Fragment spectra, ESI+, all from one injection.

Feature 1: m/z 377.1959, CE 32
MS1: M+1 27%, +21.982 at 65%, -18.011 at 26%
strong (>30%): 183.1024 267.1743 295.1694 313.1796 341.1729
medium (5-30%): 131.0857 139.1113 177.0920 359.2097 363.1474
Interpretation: Composition C21H29O6+; not identified further. tR 690 s.

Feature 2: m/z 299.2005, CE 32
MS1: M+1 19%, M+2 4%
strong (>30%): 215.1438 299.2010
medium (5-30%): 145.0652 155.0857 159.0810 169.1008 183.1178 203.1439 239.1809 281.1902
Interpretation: Main product ions: 281.1902 C20H25O+, 215.1438 C15H19O+, 203.1439 C14H19O+, 169.1008 C13H13+, 159.0810 C11H11O+, 145.0652 C10H9O+. Composition C20H27O2+; not identified further. tR 689 s.

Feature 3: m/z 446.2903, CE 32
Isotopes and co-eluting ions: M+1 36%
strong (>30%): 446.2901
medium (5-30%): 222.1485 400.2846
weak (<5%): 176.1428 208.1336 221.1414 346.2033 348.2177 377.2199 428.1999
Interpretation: Composition C26H40NO5+; not identified further. tR 690 s.

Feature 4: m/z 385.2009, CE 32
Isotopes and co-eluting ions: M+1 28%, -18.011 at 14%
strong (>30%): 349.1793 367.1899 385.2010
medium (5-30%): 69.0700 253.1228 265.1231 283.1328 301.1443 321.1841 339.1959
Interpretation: Composition C23H29O5+; not identified further. tR 688 s.

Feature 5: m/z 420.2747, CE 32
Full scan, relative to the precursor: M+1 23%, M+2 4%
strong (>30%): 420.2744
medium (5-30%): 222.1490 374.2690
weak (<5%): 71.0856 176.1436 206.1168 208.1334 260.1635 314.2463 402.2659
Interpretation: Main product ions: 374.2690 C23H36NO3+, 222.1490 C13H20NO2+, 208.1334 C12H18NO2+, 176.1436 C12H18N+. Ion C24H38NO5+, likely [M+H]+ of C24H37NO5; structure open. tR 692 s.

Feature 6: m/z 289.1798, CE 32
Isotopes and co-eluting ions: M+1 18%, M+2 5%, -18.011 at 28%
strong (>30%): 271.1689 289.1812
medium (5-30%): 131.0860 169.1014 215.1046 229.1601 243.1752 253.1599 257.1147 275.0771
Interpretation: Composition C18H25O3+; not identified further. tR 691 s.
Chance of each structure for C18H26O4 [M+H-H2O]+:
  CCC=CCC1=C(C=CC(O)CCCCC(=O)O)C(=O)CC1, p=0.07
  CCCCCC1C(=O)C=CC1C=CC(O)CC=CCC(=O)O (in silico), p=0.07
  something else, p=0.86

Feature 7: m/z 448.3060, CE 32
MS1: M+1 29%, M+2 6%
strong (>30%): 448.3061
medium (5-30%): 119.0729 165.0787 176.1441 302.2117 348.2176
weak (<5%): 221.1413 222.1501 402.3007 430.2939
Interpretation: Composition C26H42NO5+; not identified further. tR 690 s.

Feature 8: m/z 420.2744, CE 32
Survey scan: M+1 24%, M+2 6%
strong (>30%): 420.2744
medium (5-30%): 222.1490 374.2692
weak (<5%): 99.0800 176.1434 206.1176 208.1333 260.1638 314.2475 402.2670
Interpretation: Ion C24H38NO5+, likely [M+H]+ of C24H37NO5; structure open. tR 688 s.

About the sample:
Source: Homo sapiens
MS platform: Thermo Q Exactive HF-X Orbitrap
This injection: clinical group: low semen quality; material: seminal plasma; birth outcome: Live birth; chromatography: Reversed phase; Acquity UPLC HSS T3 C18 (100 x 2.1mm, 1.8um); seminal quality: LSQ
Data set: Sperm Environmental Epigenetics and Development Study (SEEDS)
